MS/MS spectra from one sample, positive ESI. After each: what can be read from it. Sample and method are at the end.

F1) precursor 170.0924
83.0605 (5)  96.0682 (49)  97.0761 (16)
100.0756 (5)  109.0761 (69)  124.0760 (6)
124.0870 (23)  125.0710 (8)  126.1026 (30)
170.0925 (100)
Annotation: Composition C7H12N3O2+; not identified further. Estimated probability 1.00. Retention 0.7 min.
Assigned peaks: m/z 83.0605 C4H7N2+; m/z 97.0761 C5H9N2+; m/z 100.0756 C5H10NO+; m/z 109.0761 C6H9N2+; m/z 124.0870 C6H10N3+; m/z 125.0710 C6H9N2O+; m/z 126.1026 C6H12N3+; m/z 170.0925 C7H12N3O2+ (precursor)

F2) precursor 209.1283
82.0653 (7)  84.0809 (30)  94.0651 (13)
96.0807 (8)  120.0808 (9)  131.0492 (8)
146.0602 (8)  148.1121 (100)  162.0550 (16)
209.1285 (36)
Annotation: Composition C11H17N2O2+; not identified further. Estimated probability 1.00. Retention 0.6 min.
Assigned peaks: m/z 82.0653 C5H8N+; m/z 84.0809 C5H10N+; m/z 94.0651 C6H8N+; m/z 96.0807 C6H10N+; m/z 120.0808 C8H10N+; m/z 131.0492 C9H7O+; m/z 146.0602 C9H8NO+; m/z 148.1121 C10H14N+; m/z 209.1285 C11H17N2O2+ (precursor)

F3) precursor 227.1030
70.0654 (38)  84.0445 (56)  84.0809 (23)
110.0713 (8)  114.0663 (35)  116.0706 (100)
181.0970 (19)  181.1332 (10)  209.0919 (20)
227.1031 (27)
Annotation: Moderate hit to PyroGlu-Pro, O=C1CCC(C(=O)N2CCCC2C(=O)O)N1; C10H14N2O4 as [M+H]+. The formula is firmer than the structure. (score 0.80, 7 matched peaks). Retention 0.5 min.
Assigned peaks: m/z 70.0654 C4H8N+; m/z 84.0445 C4H6NO+; m/z 84.0809 C5H10N+; m/z 116.0706 C5H10NO2+; m/z 181.0970 C9H13N2O2+; m/z 209.0919 C10H13N2O3+; m/z 227.1031 C10H15N2O4+ (precursor)

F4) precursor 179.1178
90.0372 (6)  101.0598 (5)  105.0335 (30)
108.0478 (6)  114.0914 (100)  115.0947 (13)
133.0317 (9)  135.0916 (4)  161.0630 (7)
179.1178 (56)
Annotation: Composition C10H15N2O+; not identified further. Estimated probability 0.91. Retention 0.5 min.
Assigned peaks: m/z 105.0335 C7H5O+; m/z 114.0914 C6H12NO+; m/z 135.0916 C8H11N2+; m/z 179.1178 C10H15N2O+ (precursor)

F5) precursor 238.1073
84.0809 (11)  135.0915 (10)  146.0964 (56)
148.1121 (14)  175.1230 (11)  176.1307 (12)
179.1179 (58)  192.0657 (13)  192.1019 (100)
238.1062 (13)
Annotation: Likely formula C12H15NO4 ([M+H]+, ion C12H16NO4+). Estimated probability 0.95. Retention 0.6 min.
Assigned peaks: m/z 84.0809 C5H10N+; m/z 146.0964 C10H12N+; m/z 148.1121 C10H14N+; m/z 192.0657 C10H10NO3+; m/z 192.1019 C11H14NO2+; m/z 238.1062 C12H16NO4+ (precursor)

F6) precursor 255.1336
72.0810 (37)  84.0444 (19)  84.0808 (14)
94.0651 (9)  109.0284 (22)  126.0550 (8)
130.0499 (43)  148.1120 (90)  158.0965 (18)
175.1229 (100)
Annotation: Likely formula C12H18N2O4 ([M+H]+, ion C12H19N2O4+). Estimated probability 0.96. Retention 0.6 min.
Assigned peaks: m/z 72.0810 C4H10N+; m/z 84.0444 C4H6NO+; m/z 84.0808 C5H10N+; m/z 94.0651 C6H8N+; m/z 109.0284 C6H5O2+; m/z 126.0550 C6H8NO2+; m/z 130.0499 C5H8NO3+; m/z 148.1120 C10H14N+; m/z 158.0965 C11H12N+; m/z 175.1229 C11H15N2+
Possible structures for C12H18N2O4 [M+H]+ (probability): pyrraline, NC(CCCCn1c(C=O)ccc1CO)C(=O)O (0.21); CCC=CC=CC(=O)NC(CCC(N)=O)C(=O)O (in silico) (0.03); something else (0.76)

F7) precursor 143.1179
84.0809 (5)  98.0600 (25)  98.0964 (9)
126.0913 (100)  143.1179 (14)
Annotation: Composition C7H15N2O+; not identified further. Estimated probability 0.98. Retention 0.6 min.
Assigned peaks: m/z 84.0809 C5H10N+; m/z 98.0600 C5H8NO+; m/z 98.0964 C6H12N+; m/z 126.0913 C7H12NO+; m/z 143.1179 C7H15N2O+ (precursor)

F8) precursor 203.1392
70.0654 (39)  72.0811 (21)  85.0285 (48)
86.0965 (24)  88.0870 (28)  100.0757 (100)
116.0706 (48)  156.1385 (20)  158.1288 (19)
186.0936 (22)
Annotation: Composition C9H19N2O3+; not identified further. Estimated probability 0.99. Retention 0.6 min.
Assigned peaks: m/z 70.0654 C4H8N+; m/z 72.0811 C4H10N+; m/z 85.0285 C4H5O2+; m/z 86.0965 C5H12N+; m/z 100.0757 C5H10NO+; m/z 116.0706 C5H10NO2+

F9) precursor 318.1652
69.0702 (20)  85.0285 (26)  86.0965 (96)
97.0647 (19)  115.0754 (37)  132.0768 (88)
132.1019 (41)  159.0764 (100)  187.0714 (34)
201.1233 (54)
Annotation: Likely formula C13H23N3O6 ([M+H]+, ion C13H24N3O6+). Estimated probability 0.94. Retention 0.7 min.
Assigned peaks: m/z 69.0702 C5H9+; m/z 85.0285 C4H5O2+; m/z 86.0965 C5H12N+; m/z 97.0647 C6H9O+; m/z 115.0754 C6H11O2+; m/z 132.0768 C4H10N3O2+; m/z 132.1019 C6H14NO2+; m/z 159.0764 C6H11N2O3+; m/z 187.0714 C7H11N2O4+; m/z 201.1233 C9H17N2O3+

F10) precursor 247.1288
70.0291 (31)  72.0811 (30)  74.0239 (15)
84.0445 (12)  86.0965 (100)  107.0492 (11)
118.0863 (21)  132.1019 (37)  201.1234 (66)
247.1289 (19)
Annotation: Likely formula C10H18N2O5 ([M+H]+, ion C10H19N2O5+). Estimated probability 0.94. Retention 0.5 min.
Assigned peaks: m/z 70.0291 C3H4NO+; m/z 72.0811 C4H10N+; m/z 74.0239 C2H4NO2+; m/z 84.0445 C4H6NO+; m/z 86.0965 C5H12N+; m/z 107.0492 C7H7O+; m/z 118.0863 C5H12NO2+; m/z 132.1019 C6H14NO2+; m/z 201.1234 C9H17N2O3+; m/z 247.1289 C10H19N2O5+ (precursor)
Possible structures for C10H18N2O5 [M+H]+ (probability): beta-Aspartylleucine, CC(C)CC(NC(=O)CC(N)C(=O)O)C(=O)O (0.43); Asp-Ile, CCC(C)C(NC(=O)C(N)CC(=O)O)C(=O)O (0.03); something else (0.54)

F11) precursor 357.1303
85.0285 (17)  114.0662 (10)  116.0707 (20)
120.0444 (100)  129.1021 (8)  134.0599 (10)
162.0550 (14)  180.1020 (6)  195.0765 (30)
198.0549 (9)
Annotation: Likely formula C15H20N2O8 ([M+H]+, ion C15H21N2O8+). Likely class: Carboxylic acids and derivatives. Estimated probability 0.93. Retention 0.7 min.
Assigned peaks: m/z 85.0285 C4H5O2+; m/z 116.0707 C5H10NO2+; m/z 120.0444 C7H6NO+; m/z 129.1021 C6H13N2O+; m/z 134.0599 C8H8NO+; m/z 162.0550 C9H8NO2+; m/z 180.1020 C10H14NO2+; m/z 195.0765 C9H11N2O3+; m/z 198.0549 C12H8NO2+
Possible structures for C15H20N2O8 [M+H]+ (probability): O=C(O)CNC(=O)c1ccccc1NC1OC(CO)C(O)C(O)C1O (in silico) (0.13); O=C(O)CNC(=O)c1ccc(NC2OC(CO)C(O)C(O)C2O)cc1 (in silico) (0.03); something else (0.84)

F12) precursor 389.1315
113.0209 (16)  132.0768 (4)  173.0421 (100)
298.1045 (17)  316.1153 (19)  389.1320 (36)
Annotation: Likely formula C17H22N2O7 ([M+Na]+, ion C17H22N2NaO7+). Estimated probability 0.95. Retention 0.4 min.
Assigned peaks: m/z 113.0209 C3H6NaO3+; m/z 173.0421 C5H10NaO5+; m/z 298.1045 C15H17NNaO4+; m/z 316.1153 C15H19NNaO5+; m/z 389.1320 C17H22N2NaO7+ (precursor)
Possible structures for C17H22N2O7 [M+Na]+ (probability): O=C(O)C1Cc2c([nH]c3ccccc23)C(C(O)C(O)C(O)C(O)CO)N1 (0.49); Tryptophan 2-C-mannoside, NC(Cc1c(C2OC(CO)C(O)C(O)C2O)[nH]c2ccccc12)C(=O)O (0.15); CCC(O)C(O)(O)C(O)(O)C1NC(C(=O)O)Cc2c1[nH]c1ccccc21 (0.04); something else (0.32)

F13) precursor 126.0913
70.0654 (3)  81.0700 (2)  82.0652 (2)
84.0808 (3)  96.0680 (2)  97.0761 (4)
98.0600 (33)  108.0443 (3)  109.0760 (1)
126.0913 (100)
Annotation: Composition C7H12NO+; not identified further. Possibly formed in the source. Estimated probability 1.00. Retention 0.6 min.
Assigned peaks: m/z 70.0654 C4H8N+; m/z 81.0700 C6H9+; m/z 82.0652 C5H8N+; m/z 84.0808 C5H10N+; m/z 98.0600 C5H8NO+; m/z 126.0913 C7H12NO+ (precursor)

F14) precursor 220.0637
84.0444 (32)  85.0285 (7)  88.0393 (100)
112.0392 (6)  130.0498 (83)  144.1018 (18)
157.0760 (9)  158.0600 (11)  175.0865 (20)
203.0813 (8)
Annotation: Likely formula C8H13NO4S ([M+H]+, ion C8H14NO4S+). Estimated probability 0.98. Retention 0.4 min.
Assigned peaks: m/z 84.0444 C4H6NO+; m/z 85.0285 C4H5O2+; m/z 88.0393 C3H6NO2+; m/z 112.0392 C5H6NO2+; m/z 130.0498 C5H8NO3+; m/z 144.1018 C7H14NO2+
Possible structures for C8H13NO4S [M+H]+ (probability): N-acetyl-S-(1Z)-propenyl-cysteine-sulfoxide, CC=CS(=O)CC(NC(C)=O)C(=O)O (0.19); something else (0.81)

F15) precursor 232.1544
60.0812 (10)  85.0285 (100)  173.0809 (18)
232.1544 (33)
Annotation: Lipid: CAR 4:0 (C11H21NO4, [M+H]+). Retention 0.5 min.
Assigned peaks: m/z 60.0812 C3H10N+; m/z 85.0285 C4H5O2+; m/z 173.0809 C8H13O4+; m/z 232.1544 C11H22NO4+ (precursor)

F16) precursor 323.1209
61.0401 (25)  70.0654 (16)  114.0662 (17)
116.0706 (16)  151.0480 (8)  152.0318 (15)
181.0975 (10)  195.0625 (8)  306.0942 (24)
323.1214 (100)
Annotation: Likely formula C13H20N2O6 ([M+Na]+, ion C13H20N2NaO6+). Likely class: Carboxylic acids and derivatives. Estimated probability 0.91. Retention 0.7 min.
Assigned peaks: m/z 70.0654 C4H8N+; m/z 116.0706 C5H10NO2+; m/z 151.0480 C5H8N2NaO2+; m/z 152.0318 C5H7NNaO3+; m/z 181.0975 C9H13N2O2+; m/z 195.0625 C8H12NaO4+; m/z 306.0942 C13H17NNaO6+; m/z 323.1214 C13H20N2NaO6+ (precursor)

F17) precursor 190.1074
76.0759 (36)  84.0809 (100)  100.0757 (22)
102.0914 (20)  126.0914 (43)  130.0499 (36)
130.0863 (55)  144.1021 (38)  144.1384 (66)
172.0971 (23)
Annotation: Composition C8H16NO4+; not identified further. Estimated probability 1.00. Retention 0.5 min.
Assigned peaks: m/z 76.0759 C3H10NO+; m/z 84.0809 C5H10N+; m/z 100.0757 C5H10NO+; m/z 102.0914 C5H12NO+; m/z 126.0914 C7H12NO+; m/z 130.0499 C5H8NO3+; m/z 130.0863 C6H12NO2+; m/z 144.1021 C7H14NO2+; m/z 172.0971 C8H14NO3+

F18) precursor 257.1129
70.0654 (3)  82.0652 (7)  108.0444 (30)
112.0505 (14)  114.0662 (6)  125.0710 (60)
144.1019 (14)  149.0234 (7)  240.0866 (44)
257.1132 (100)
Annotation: Likely formula C11H16N2O5 ([M+H]+, ion C11H17N2O5+). Estimated probability 0.81. Retention 0.4 min.
Assigned peaks: m/z 70.0654 C4H8N+; m/z 82.0652 C5H8N+; m/z 108.0444 C6H6NO+; m/z 125.0710 C6H9N2O+; m/z 144.1019 C7H14NO2+; m/z 149.0234 C8H5O3+; m/z 240.0866 C11H14NO5+; m/z 257.1132 C11H17N2O5+ (precursor)
Possible structures for C11H16N2O5 [M+H]+ (probability): 1-(beta-Ribofuranosyl)-1,4-dihydronicotinamide, NC(=O)C1=CN(C2OC(CO)C(O)C2O)C=CC1 (0.45); something else (0.55)

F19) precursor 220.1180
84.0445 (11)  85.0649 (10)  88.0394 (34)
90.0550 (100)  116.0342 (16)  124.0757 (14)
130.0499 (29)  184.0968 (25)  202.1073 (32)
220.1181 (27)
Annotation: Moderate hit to pantothenic acid, CC(C)(CO)C(O)C(=O)NCCC(=O)O; C9H17NO5 as [M+H]+. The formula is firmer than the structure. Retention 0.5 min.
Assigned peaks: m/z 85.0649 C5H9O+; m/z 90.0550 C3H8NO2+; m/z 116.0342 C4H6NO3+; m/z 124.0757 C7H10NO+; m/z 184.0968 C9H14NO3+; m/z 202.1073 C9H16NO4+; m/z 220.1181 C9H18NO5+ (precursor)

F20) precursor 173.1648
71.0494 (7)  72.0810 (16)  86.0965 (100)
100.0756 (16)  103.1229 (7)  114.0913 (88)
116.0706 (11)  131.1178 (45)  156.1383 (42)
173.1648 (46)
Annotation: Likely formula C9H20N2O ([M+H]+, ion C9H21N2O+). Estimated probability 0.99. Retention 0.5 min.
Assigned peaks: m/z 71.0494 C4H7O+; m/z 72.0810 C4H10N+; m/z 86.0965 C5H12N+; m/z 100.0756 C5H10NO+; m/z 103.1229 C5H15N2+; m/z 114.0913 C6H12NO+; m/z 131.1178 C6H15N2O+; m/z 156.1383 C9H18NO+; m/z 173.1648 C9H21N2O+ (precursor)
Possible structures for C9H20N2O [M+H]+ (probability): N-(5-aminopentyl)butanamide, CCCC(=O)NCCCCCN (in silico) (0.10); N-(5-aminopentyl)-2-methylpropanamide, CC(C)C(=O)NCCCCCN (0.09); something else (0.81)

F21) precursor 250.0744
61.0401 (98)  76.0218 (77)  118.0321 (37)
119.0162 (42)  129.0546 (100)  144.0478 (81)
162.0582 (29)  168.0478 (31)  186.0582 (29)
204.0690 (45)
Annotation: Likely formula C9H15NO5S ([M+H]+, ion C9H16NO5S+). Estimated probability 0.96. Retention 0.7 min.
Assigned peaks: m/z 76.0218 C2H6NS+; m/z 118.0321 C4H8NOS+; m/z 119.0162 C4H7O2S+; m/z 129.0546 C6H9O3+; m/z 144.0478 C6H10NOS+; m/z 162.0582 C6H12NO2S+; m/z 168.0478 C8H10NOS+; m/z 186.0582 C8H12NO2S+; m/z 204.0690 C8H14NO3S+
Possible structures for C9H15NO5S [M+H]+ (probability): CC(=O)NC(CSCC(C)C(=O)O)C(=O)O (0.15); 3-[(2R)-2-acetamido-2-carboxyethyl]sulfanylbutanoic acid, CC(=O)NC(CSC(C)CC(=O)O)C(=O)O (0.10); something else (0.75)

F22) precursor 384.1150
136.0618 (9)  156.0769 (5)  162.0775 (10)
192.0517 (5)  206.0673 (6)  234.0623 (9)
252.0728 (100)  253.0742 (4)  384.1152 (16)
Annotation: Putatively S-N6-succinyladenosine (C14H17N5O8, [M+H]+): C(CC(=O)O)(Nc1ncnc2c1ncn2C1OC(CO)C(O)C1O)C(=O)O. Retention 0.5 min.
Assigned peaks: m/z 136.0618 C5H6N5+ protonated adenine; m/z 162.0775 C7H8N5+; m/z 192.0517 C7H6N5O2+; m/z 206.0673 C8H8N5O2+; m/z 234.0623 C9H8N5O3+; m/z 252.0728 C9H10N5O4+ from *n1cnc2c(NC(CC(=O)O)C(=O)O)ncnc21; m/z 384.1152 C14H18N5O8+ (precursor)

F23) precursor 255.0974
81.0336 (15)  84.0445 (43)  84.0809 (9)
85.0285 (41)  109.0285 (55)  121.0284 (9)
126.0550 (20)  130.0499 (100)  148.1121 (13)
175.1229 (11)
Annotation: Composition C11H15N2O5+; not identified further. Estimated probability 1.00. Retention 0.6 min.
Assigned peaks: m/z 81.0336 C5H5O+; m/z 84.0445 C4H6NO+; m/z 84.0809 C5H10N+; m/z 85.0285 C4H5O2+; m/z 109.0285 C6H5O2+; m/z 121.0284 C7H5O2+; m/z 126.0550 C6H8NO2+; m/z 130.0499 C5H8NO3+; m/z 148.1121 C10H14N+

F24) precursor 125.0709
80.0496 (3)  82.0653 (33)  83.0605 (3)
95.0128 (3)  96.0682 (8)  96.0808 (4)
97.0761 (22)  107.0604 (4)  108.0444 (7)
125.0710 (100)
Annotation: Composition C6H9N2O+; not identified further. Estimated probability 1.00. Retention 0.5 min.
Assigned peaks: m/z 80.0496 C5H6N+; m/z 82.0653 C5H8N+; m/z 83.0605 C4H7N2+; m/z 97.0761 C5H9N2+; m/z 107.0604 C6H7N2+; m/z 108.0444 C6H6NO+; m/z 125.0710 C6H9N2O+ (precursor)

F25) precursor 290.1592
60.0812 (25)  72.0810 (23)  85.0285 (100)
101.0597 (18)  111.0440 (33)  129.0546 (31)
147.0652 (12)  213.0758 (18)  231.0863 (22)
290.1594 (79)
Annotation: Lipid: CAR 6:1;O2 (C13H23NO6, [M+H]+). Retention 0.4 min.
Assigned peaks: m/z 60.0812 C3H10N+; m/z 72.0810 C4H10N+; m/z 85.0285 C4H5O2+; m/z 101.0597 C5H9O2+; m/z 111.0440 C6H7O2+; m/z 129.0546 C6H9O3+; m/z 147.0652 C6H11O4+; m/z 213.0758 C10H13O5+; m/z 231.0863 C10H15O6+; m/z 290.1594 C13H24NO6+ (precursor)

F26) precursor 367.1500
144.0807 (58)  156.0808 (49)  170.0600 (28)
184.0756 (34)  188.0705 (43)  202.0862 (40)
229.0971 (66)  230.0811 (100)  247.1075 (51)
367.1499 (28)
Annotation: Formula C17H22N2O7 ([M+H]+), rings plus double bonds: 8. No structure assigned. Retention 0.4 min.
Assigned peaks: m/z 144.0807 C10H10N+; m/z 156.0808 C11H10N+; m/z 170.0600 C11H8NO+; m/z 184.0756 C12H10NO+; m/z 188.0705 C11H10NO2+; m/z 202.0862 C12H12NO2+; m/z 229.0971 C13H13N2O2+; m/z 230.0811 C13H12NO3+; m/z 247.1075 C13H15N2O3+; m/z 367.1499 C17H23N2O7+ (precursor)

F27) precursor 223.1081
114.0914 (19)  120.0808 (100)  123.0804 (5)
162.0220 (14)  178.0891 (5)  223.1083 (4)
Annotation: Likely formula C11H14N2O3 ([M+H]+, ion C11H15N2O3+). Estimated probability 0.90. Retention 0.6 min.
Assigned peaks: m/z 114.0914 C6H12NO+; m/z 120.0808 C8H10N+; m/z 123.0804 C8H11O+; m/z 223.1083 C11H15N2O3+ (precursor)

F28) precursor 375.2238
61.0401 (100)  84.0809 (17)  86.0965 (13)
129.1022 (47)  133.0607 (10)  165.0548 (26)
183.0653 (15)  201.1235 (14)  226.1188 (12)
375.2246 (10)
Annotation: Likely formula C16H30N4O6 ([M+H]+, ion C16H31N4O6+). Estimated probability 0.94. Retention 0.6 min.
Assigned peaks: m/z 84.0809 C5H10N+; m/z 86.0965 C5H12N+; m/z 129.1022 C6H13N2O+; m/z 133.0607 C4H9N2O3+; m/z 165.0548 C9H9O3+; m/z 183.0653 C9H11O4+; m/z 201.1235 C9H17N2O3+; m/z 226.1188 C10H16N3O3+; m/z 375.2246 C16H31N4O6+ (precursor)

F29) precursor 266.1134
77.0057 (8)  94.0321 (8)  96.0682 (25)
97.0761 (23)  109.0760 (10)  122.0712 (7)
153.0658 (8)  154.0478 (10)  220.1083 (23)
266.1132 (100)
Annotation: Likely formula C12H15N3O4 ([M+H]+, ion C12H16N3O4+). Estimated probability 0.88. Retention 0.4 min.
Assigned peaks: m/z 97.0761 C5H9N2+; m/z 109.0760 C6H9N2+; m/z 122.0712 C6H8N3+; m/z 153.0658 C7H9N2O2+; m/z 220.1083 C11H14N3O2+; m/z 266.1132 C12H16N3O4+ (precursor)

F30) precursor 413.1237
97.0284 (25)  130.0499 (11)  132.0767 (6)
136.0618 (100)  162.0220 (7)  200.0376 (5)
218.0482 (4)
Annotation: Likely formula C15H20N6O6S ([M+H]+, ion C15H21N6O6S+). Estimated probability 0.99. Retention 0.5 min.
Assigned peaks: m/z 97.0284 C5H5O2+; m/z 130.0499 C5H8NO3+; m/z 132.0767 C4H10N3O2+; m/z 136.0618 C5H6N5+; m/z 162.0220 C5H8NO3S+; m/z 200.0376 C8H10NO3S+; m/z 218.0482 C8H12NO4S+
Possible structures for C15H20N6O6S [M+H]+ (probability): CC(=O)NC(CSCC1OC(n2cnc3c(N)ncnc32)C(O)C1O)C(=O)O (in silico) (0.22); something else (0.78)

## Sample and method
Organism: Homo sapiens
Mass spectrometer: Q Exactive
Study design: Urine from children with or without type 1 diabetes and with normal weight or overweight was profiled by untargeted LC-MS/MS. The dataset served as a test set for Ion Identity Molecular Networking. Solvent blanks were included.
Method: C18 RP-UHPLC, positive mode, Q Exactive
Material: urine
Title: IIN - Seed Urine Data
